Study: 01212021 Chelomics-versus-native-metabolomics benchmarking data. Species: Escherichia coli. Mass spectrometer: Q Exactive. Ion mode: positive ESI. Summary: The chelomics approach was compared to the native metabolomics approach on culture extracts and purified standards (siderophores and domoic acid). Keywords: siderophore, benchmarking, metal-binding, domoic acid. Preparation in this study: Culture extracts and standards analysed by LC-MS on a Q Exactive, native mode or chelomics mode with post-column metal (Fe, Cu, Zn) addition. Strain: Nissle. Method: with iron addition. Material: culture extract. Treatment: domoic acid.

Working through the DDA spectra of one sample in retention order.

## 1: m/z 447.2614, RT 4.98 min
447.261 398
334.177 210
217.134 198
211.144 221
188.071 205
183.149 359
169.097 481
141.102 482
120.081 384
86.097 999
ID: Ion C23H35N4O5+, likely [M+H]+ of C23H34N4O5; structure open.
Annotated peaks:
m/z 447.261 precursor
m/z 334.177 C17H24N3O4+
m/z 217.134 C13H17N2O+
m/z 211.144 C11H19N2O2+
m/z 188.071 C11H10NO2+
m/z 183.149 C10H19N2O+
m/z 169.097 C8H13N2O2+
m/z 141.102 C7H13N2O+
m/z 120.081 C8H10N+
m/z 86.097 C5H12N+

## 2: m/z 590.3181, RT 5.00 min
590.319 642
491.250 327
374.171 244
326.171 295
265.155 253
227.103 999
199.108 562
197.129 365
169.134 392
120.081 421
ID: Ion C29H44N5O8+, likely [M+H]+ of C29H43N5O8; structure open.
Annotated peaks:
m/z 590.319 precursor
m/z 491.250 C24H35N4O7+ loss of C5H9NO
m/z 374.171 C19H24N3O5+
m/z 326.171 C15H24N3O5+
m/z 265.155 C14H21N2O3+
m/z 227.103 C10H15N2O4+
m/z 199.108 C9H15N2O3+
m/z 197.129 C10H17N2O2+
m/z 169.134 C9H17N2O+
m/z 120.081 C8H10N+
Ranked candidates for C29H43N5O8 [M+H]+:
CC(C)C(N)C(=O)N1CCCC1C(=O)NC(CCC(=O)O)C(=O)NC(Cc1ccccc1)C(=O)NC(C(=O)O)C(C)C (in silico), p=21%
not listed, p=79%

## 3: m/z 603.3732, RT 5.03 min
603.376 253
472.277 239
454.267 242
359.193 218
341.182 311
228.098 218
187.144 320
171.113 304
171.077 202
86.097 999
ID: Ion C27H51N6O9+, likely [M+H]+ of C27H50N6O9; structure open.
Annotated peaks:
m/z 603.376 precursor
m/z 472.277 C21H38N5O7+
m/z 454.267 C21H36N5O6+
m/z 359.193 C15H27N4O6+
m/z 228.098 C9H14N3O4+
m/z 187.144 C9H19N2O2+
m/z 171.113 C8H15N2O2+
m/z 171.077 C7H11N2O3+
m/z 86.097 C5H12N+

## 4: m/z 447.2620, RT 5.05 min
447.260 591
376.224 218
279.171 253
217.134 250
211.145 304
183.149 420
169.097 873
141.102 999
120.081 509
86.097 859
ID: Ion C23H35N4O5+, likely [M+H]+ of C23H34N4O5; structure open.
Annotated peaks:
m/z 447.260 precursor
m/z 376.224 C20H30N3O4+ loss of C3H5NO
m/z 279.171 C15H23N2O3+
m/z 217.134 C13H17N2O+
m/z 211.145 C11H19N2O2+
m/z 183.149 C10H19N2O+
m/z 169.097 C8H13N2O2+
m/z 141.102 C7H13N2O+
m/z 120.081 C8H10N+
m/z 86.097 C5H12N+

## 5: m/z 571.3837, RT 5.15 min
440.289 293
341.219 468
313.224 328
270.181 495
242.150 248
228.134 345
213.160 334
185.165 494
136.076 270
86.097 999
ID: Ion C27H51N6O7+, likely [M+H]+ of C27H50N6O7; structure open.
Annotated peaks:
m/z 440.289 C21H38N5O5+
m/z 341.219 C16H29N4O4+
m/z 313.224 C15H29N4O3+
m/z 270.181 C13H24N3O3+
m/z 242.150 C11H20N3O3+
m/z 228.134 C10H18N3O3+
m/z 213.160 C11H21N2O2+
m/z 185.165 C10H21N2O+
m/z 136.076 C8H10NO+
m/z 86.097 C5H12N+

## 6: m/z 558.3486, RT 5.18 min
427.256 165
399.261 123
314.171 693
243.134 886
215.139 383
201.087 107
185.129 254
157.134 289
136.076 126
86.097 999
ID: Ion C26H48N5O8+, likely [M+H]+ of C26H47N5O8; structure open.
Annotated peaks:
m/z 427.256 C20H35N4O6+
m/z 399.261 C19H35N4O5+
m/z 314.171 C14H24N3O5+
m/z 243.134 C11H19N2O4+
m/z 215.139 C10H19N2O3+
m/z 201.087 C8H13N2O4+
m/z 185.129 C9H17N2O2+
m/z 157.134 C8H17N2O+
m/z 136.076 C8H10NO+
m/z 86.097 C5H12N+

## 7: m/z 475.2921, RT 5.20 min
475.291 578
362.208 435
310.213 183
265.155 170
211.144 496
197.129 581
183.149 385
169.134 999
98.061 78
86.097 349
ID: Ion C25H39N4O5+, likely [M+H]+ of C25H38N4O5; structure open. Class: Polypeptides.
Annotated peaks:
m/z 475.291 precursor
m/z 362.208 C19H28N3O4+
m/z 310.213 C16H28N3O3+
m/z 265.155 C14H21N2O3+
m/z 211.144 C11H19N2O2+
m/z 197.129 C10H17N2O2+
m/z 183.149 C10H19N2O+
m/z 169.134 C9H17N2O+
m/z 98.061 C5H8NO+
m/z 86.097 C5H12N+
Ranked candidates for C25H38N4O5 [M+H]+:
CC(C)CC(N)C(=O)N1CCCC1C(=O)NC(C(=O)NC(Cc1ccccc1)C(=O)O)C(C)C (in silico), p=9%
CCC(C)C(N)C(=O)N1CCCC1C(=O)NC(C(=O)NC(Cc1ccccc1)C(=O)O)C(C)C (in silico), p=8%
not listed, p=83%

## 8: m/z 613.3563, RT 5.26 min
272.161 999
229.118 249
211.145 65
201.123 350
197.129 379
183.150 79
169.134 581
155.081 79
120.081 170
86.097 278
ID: Ion C28H49N6O9+, likely [M+H]+ of C28H48N6O9; structure open.
Annotated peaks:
m/z 272.161 C12H22N3O4+
m/z 229.118 C10H17N2O4+
m/z 211.145 C11H19N2O2+
m/z 201.123 C9H17N2O3+
m/z 197.129 C10H17N2O2+
m/z 183.150 C10H19N2O+
m/z 169.134 C9H17N2O+
m/z 155.081 C7H11N2O2+
m/z 120.081 C8H10N+
m/z 86.097 C5H12N+

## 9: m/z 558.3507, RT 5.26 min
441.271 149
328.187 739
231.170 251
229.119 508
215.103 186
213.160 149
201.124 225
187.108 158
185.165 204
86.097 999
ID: Ion C26H48N5O8+, likely [M+H]+ of C26H47N5O8; structure open.
Annotated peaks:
m/z 441.271 C21H37N4O6+
m/z 328.187 C15H26N3O5+
m/z 231.170 C11H23N2O3+
m/z 229.119 C10H17N2O4+
m/z 215.103 C9H15N2O4+
m/z 213.160 C11H21N2O2+
m/z 201.124 C9H17N2O3+
m/z 187.108 C8H15N2O3+
m/z 185.165 C10H21N2O+
m/z 86.097 C5H12N+

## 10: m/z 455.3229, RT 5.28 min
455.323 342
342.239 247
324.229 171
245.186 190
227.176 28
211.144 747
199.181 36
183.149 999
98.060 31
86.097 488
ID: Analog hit: diprotin A | CCC(C)C(N)C(=O)N1CCCC1C(=O)NC(C(=O)O)C(C)CC | [M+H]+ | delta +113.0841 | +C6H11NO. Ion C23H43N4O5+, neutral C23H42N4O5. Likely change: a leucine or isoleucine residue added. The formula is firmer than the structure.
Annotated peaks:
m/z 455.323 precursor
m/z 342.239 C17H32N3O4+
m/z 324.229 C17H30N3O3+
m/z 245.186 C12H25N2O3+
m/z 211.144 C11H19N2O2+
m/z 199.181 C11H23N2O+
m/z 183.149 C10H19N2O+
m/z 98.060 C5H8NO+
m/z 86.097 C5H12N+

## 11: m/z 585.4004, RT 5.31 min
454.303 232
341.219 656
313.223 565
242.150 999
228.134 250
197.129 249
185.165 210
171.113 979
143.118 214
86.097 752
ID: Ion C28H53N6O7+, likely [M+H]+ of C28H52N6O7; structure open.
Annotated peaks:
m/z 454.303 C22H40N5O5+
m/z 341.219 C16H29N4O4+
m/z 313.223 C15H29N4O3+
m/z 242.150 C11H20N3O3+
m/z 228.134 C10H18N3O3+
m/z 197.129 C10H17N2O2+
m/z 185.165 C10H21N2O+
m/z 171.113 C8H15N2O2+
m/z 143.118 C7H15N2O+
m/z 86.097 C5H12N+

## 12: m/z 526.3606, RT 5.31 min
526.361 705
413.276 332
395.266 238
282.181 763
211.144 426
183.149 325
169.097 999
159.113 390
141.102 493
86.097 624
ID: Ion C26H48N5O6+, likely [M+H]+ of C26H47N5O6; structure open. Class: Polypeptides.
Annotated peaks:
m/z 526.361 precursor
m/z 413.276 C20H37N4O5+
m/z 395.266 C20H35N4O4+
m/z 282.181 C14H24N3O3+
m/z 211.144 C11H19N2O2+
m/z 183.149 C10H19N2O+
m/z 169.097 C8H13N2O2+
m/z 159.113 C7H15N2O2+
m/z 141.102 C7H13N2O+
m/z 86.097 C5H12N+
Ranked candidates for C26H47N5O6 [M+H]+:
CC(C)CC(N)C(=O)N1CCCC1C(=O)NC(C)C(=O)NC(CC(C)C)C(=O)NC(CC(C)C)C(=O)O, p=13%
not listed, p=87%

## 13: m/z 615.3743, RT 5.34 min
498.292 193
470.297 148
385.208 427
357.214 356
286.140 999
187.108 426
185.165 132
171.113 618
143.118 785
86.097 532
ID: Ion C28H51N6O9+, likely [M+H]+ of C28H50N6O9; structure open. Class: Carboxylic acids and derivatives.
Annotated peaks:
m/z 498.292 C23H40N5O7+
m/z 470.297 C22H40N5O6+
m/z 385.208 C17H29N4O6+
m/z 286.140 C12H20N3O5+
m/z 187.108 C8H15N2O3+
m/z 185.165 C10H21N2O+
m/z 171.113 C8H15N2O2+
m/z 143.118 C7H15N2O+
m/z 86.097 C5H12N+

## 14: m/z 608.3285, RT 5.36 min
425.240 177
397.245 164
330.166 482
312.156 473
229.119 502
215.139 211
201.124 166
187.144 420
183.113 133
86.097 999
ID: Ion C29H46N5O9+, likely [M+H]+ of C29H45N5O9; structure open.
Annotated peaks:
m/z 425.240 C20H33N4O6+
m/z 330.166 C14H24N3O6+
m/z 312.156 C14H22N3O5+
m/z 229.119 C10H17N2O4+
m/z 215.139 C10H19N2O3+
m/z 201.124 C9H17N2O3+
m/z 187.144 C9H19N2O2+
m/z 183.113 C9H15N2O2+
m/z 86.097 C5H12N+

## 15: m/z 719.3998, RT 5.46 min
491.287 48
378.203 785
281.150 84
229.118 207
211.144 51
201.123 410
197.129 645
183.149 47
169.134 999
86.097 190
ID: Ion C35H55N6O10+, likely [M+H]+ of C35H54N6O10; structure open.
Annotated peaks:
m/z 378.203 C19H28N3O5+
m/z 281.150 C14H21N2O4+
m/z 229.118 C10H17N2O4+
m/z 211.144 C11H19N2O2+
m/z 201.123 C9H17N2O3+
m/z 197.129 C10H17N2O2+
m/z 183.149 C10H19N2O+
m/z 169.134 C9H17N2O+
m/z 86.097 C5H12N+

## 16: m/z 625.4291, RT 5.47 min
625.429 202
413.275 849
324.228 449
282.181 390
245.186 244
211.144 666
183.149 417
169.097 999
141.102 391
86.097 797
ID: Ion C31H57N6O7+, likely [M+H]+ of C31H56N6O7; structure open.
Annotated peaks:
m/z 625.429 precursor
m/z 413.275 C20H37N4O5+
m/z 324.228 C17H30N3O3+
m/z 282.181 C14H24N3O3+
m/z 245.186 C12H25N2O3+
m/z 211.144 C11H19N2O2+
m/z 183.149 C10H19N2O+
m/z 169.097 C8H13N2O2+
m/z 141.102 C7H13N2O+
m/z 86.097 C5H12N+

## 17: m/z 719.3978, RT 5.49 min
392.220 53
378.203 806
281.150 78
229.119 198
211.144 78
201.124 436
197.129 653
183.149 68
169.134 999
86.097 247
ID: Ion C35H55N6O10+, likely [M+H]+ of C35H54N6O10; structure open.
Annotated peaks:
m/z 378.203 C19H28N3O5+
m/z 281.150 C14H21N2O4+
m/z 229.119 C10H17N2O4+
m/z 211.144 C11H19N2O2+
m/z 201.124 C9H17N2O3+
m/z 197.129 C10H17N2O2+
m/z 183.149 C10H19N2O+
m/z 169.134 C9H17N2O+
m/z 86.097 C5H12N+

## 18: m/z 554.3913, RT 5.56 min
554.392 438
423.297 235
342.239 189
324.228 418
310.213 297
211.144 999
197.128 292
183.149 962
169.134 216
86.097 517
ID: Ion C28H52N5O6+, likely [M+H]+ of C28H51N5O6; structure open. Class: Polypeptides.
Annotated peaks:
m/z 554.392 precursor
m/z 423.297 C22H39N4O4+
m/z 342.239 C17H32N3O4+
m/z 324.228 C17H30N3O3+
m/z 310.213 C16H28N3O3+
m/z 211.144 C11H19N2O2+
m/z 197.128 C10H17N2O2+
m/z 183.149 C10H19N2O+
m/z 169.134 C9H17N2O+
m/z 86.097 C5H12N+

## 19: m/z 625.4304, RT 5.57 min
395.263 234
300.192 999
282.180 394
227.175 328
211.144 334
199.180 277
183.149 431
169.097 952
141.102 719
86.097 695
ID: Ion C31H57N6O7+, likely [M+H]+ of C31H56N6O7; structure open.
Annotated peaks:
m/z 395.263 C15H35N6O6+
m/z 300.192 C14H26N3O4+
m/z 227.175 C12H23N2O2+
m/z 211.144 C11H19N2O2+
m/z 199.180 C11H23N2O+
m/z 183.149 C10H19N2O+
m/z 169.097 C8H13N2O2+
m/z 141.102 C7H13N2O+
m/z 86.097 C5H12N+

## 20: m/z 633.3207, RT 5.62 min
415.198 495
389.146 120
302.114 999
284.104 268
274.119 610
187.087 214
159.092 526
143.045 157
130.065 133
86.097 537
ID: Ion C30H45N6O9+, likely [M+H]+ of C30H44N6O9; structure open.
Annotated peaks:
m/z 389.146 C18H21N4O6+
m/z 302.114 C15H16N3O4+
m/z 284.104 C15H14N3O3+
m/z 274.119 C14H16N3O3+
m/z 187.087 C11H11N2O+
m/z 159.092 C10H11N2+
m/z 143.045 C5H7N2O3+
m/z 130.065 C9H8N+
m/z 86.097 C5H12N+

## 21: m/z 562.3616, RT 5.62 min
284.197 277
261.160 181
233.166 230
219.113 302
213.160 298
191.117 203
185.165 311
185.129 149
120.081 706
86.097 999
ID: Ion C29H48N5O6+, likely [M+H]+ of C29H47N5O6; structure open.
Annotated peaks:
m/z 284.197 C14H26N3O3+
m/z 261.160 C15H21N2O2+
m/z 233.166 C14H21N2O+
m/z 219.113 C12H15N2O2+
m/z 213.160 C11H21N2O2+
m/z 191.117 C9H13N5+•
m/z 185.165 C10H21N2O+
m/z 185.129 C9H17N2O2+
m/z 120.081 C8H10N+
m/z 86.097 C5H12N+

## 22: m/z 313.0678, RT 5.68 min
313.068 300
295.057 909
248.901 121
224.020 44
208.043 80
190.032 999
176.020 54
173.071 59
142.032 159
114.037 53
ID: Ion C13H17N2O3S2+, likely [M+H]+ of C13H16N2O3S2; structure open.
Annotated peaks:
m/z 313.068 precursor
m/z 295.057 C13H15N2O2S2+ loss of H2O
m/z 224.020 C10H10NOS2+ loss of C3H7NO2
m/z 208.043 C10H10NO2S+
m/z 190.032 C10H8NOS+
m/z 176.020 C6H10NOS2+
m/z 173.071 C10H9N2O+
m/z 142.032 C6H8NOS+
m/z 114.037 C5H8NS+
Ranked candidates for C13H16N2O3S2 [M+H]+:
Oc1ccccc1C1=NC(C2NC(C(O)O)CS2)CS1 (in silico), p=18%
not listed, p=82%

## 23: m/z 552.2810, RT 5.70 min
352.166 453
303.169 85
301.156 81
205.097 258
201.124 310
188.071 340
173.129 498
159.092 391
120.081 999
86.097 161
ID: Ion C29H38N5O6+, likely [M+H]+ of C29H37N5O6; structure open.
Annotated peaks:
m/z 352.166 C20H22N3O3+
m/z 301.156 C17H21N2O3+
m/z 205.097 C11H13N2O2+
m/z 201.124 C9H17N2O3+
m/z 188.071 C11H10NO2+
m/z 173.129 C8H17N2O2+
m/z 159.092 C10H11N2+
m/z 120.081 C8H10N+
m/z 86.097 C5H12N+

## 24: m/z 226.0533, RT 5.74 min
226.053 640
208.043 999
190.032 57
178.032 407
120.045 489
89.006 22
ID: Ion C10H12NO3S+, likely [M+H]+ of C10H11NO3S; structure open.
Annotated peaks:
m/z 226.053 precursor
m/z 208.043 C10H10NO2S+ loss of H2O
m/z 190.032 C10H8NOS+ loss of 2 H2O
m/z 178.032 C9H8NOS+ loss of CH4O2
m/z 120.045 C7H6NO+
Ranked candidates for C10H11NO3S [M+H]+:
OCC1N=C(c2ccccc2O)SC1O (in silico), p=5%
Oc1ccccc1C1=NC(C(O)O)CS1 (in silico), p=4%
OCC1(O)CSC(c2ccccc2O)=N1 (in silico), p=3%
not listed, p=88%

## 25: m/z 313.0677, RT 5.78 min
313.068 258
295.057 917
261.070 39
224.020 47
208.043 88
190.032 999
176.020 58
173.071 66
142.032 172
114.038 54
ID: Ion C13H17N2O3S2+, likely [M+H]+ of C13H16N2O3S2; structure open.
Annotated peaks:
m/z 313.068 precursor
m/z 295.057 C13H15N2O2S2+ loss of H2O
m/z 224.020 C10H10NOS2+ loss of C3H7NO2
m/z 208.043 C10H10NO2S+
m/z 190.032 C10H8NOS+
m/z 176.020 C6H10NOS2+
m/z 173.071 C10H9N2O+
m/z 142.032 C6H8NOS+
m/z 114.038 C5H8NS+
Ranked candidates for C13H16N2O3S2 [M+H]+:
Oc1ccccc1C1=NC(C2NC(C(O)O)CS2)CS1 (in silico), p=18%
not listed, p=82%

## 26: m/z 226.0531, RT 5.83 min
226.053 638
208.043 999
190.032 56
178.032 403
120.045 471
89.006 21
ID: Ion C10H12NO3S+, likely [M+H]+ of C10H11NO3S; structure open.
Annotated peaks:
m/z 226.053 precursor
m/z 208.043 C10H10NO2S+ loss of H2O
m/z 190.032 C10H8NOS+ loss of 2 H2O
m/z 178.032 C9H8NOS+ loss of CH4O2
m/z 120.045 C7H6NO+
Ranked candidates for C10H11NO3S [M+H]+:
OCC1N=C(c2ccccc2O)SC1O (in silico), p=5%
Oc1ccccc1C1=NC(C(O)O)CS1 (in silico), p=4%
OCC1(O)CSC(c2ccccc2O)=N1 (in silico), p=3%
not listed, p=88%

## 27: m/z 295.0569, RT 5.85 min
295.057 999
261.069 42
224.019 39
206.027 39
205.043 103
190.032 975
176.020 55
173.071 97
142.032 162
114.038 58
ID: Ion C13H15N2O2S2+, likely [M+H]+ of C13H14N2O2S2; structure open.
Annotated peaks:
m/z 295.057 precursor
m/z 261.069 C13H13N2O2S+ loss of H2S
m/z 205.043 C10H9N2OS+ loss of C3H6OS
m/z 190.032 C10H8NOS+
m/z 176.020 C6H10NOS2+
m/z 173.071 C10H9N2O+
m/z 142.032 C6H8NOS+
m/z 114.038 C5H8NS+
Ranked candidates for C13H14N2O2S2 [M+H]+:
O=CC1CSC(C2CSC(c3ccccc3O)=N2)N1 (in silico), p=20%
not listed, p=80%

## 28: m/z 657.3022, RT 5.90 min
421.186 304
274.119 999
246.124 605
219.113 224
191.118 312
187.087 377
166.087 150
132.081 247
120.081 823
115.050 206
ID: Ion C35H41N6O7+, likely [M+H]+ of C35H40N6O7; structure open.
Annotated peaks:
m/z 421.186 C20H27N3O7+•
m/z 274.119 C14H16N3O3+
m/z 246.124 C13H16N3O2+
m/z 219.113 C12H15N2O2+
m/z 191.118 C11H15N2O+
m/z 187.087 C11H11N2O+
m/z 166.087 C9H12NO2+
m/z 132.081 C9H10N+
m/z 120.081 C8H10N+
m/z 115.050 C4H7N2O2+
Ranked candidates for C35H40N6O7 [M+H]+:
CC(NC(=O)C(Cc1ccccc1)NC(=O)C(Cc1c[nH]c2ccccc12)NC(=O)C(N)CO)C(=O)NC(Cc1ccccc1)C(=O)O (in silico), p=20%
not listed, p=80%

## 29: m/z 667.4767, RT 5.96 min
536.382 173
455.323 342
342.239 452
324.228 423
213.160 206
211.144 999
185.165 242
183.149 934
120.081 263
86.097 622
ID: Ion C34H63N6O7+, likely [M+H]+ of C34H62N6O7; structure open.
Annotated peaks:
m/z 536.382 C28H50N5O5+
m/z 455.323 C23H43N4O5+
m/z 342.239 C17H32N3O4+
m/z 324.228 C17H30N3O3+
m/z 213.160 C11H21N2O2+
m/z 211.144 C11H19N2O2+
m/z 185.165 C10H21N2O+
m/z 183.149 C10H19N2O+
m/z 120.081 C8H10N+
m/z 86.097 C5H12N+

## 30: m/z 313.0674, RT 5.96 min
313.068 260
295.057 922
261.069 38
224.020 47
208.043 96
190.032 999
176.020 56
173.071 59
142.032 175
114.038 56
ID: Ion C13H17N2O3S2+, likely [M+H]+ of C13H16N2O3S2; structure open.
Annotated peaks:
m/z 313.068 precursor
m/z 295.057 C13H15N2O2S2+ loss of H2O
m/z 224.020 C10H10NOS2+ loss of C3H7NO2
m/z 208.043 C10H10NO2S+
m/z 190.032 C10H8NOS+
m/z 176.020 C6H10NOS2+
m/z 173.071 C10H9N2O+
m/z 142.032 C6H8NOS+
m/z 114.038 C5H8NS+
Ranked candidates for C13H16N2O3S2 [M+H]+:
Oc1ccccc1C1=NC(C2NC(C(O)O)CS2)CS1 (in silico), p=18%
not listed, p=82%
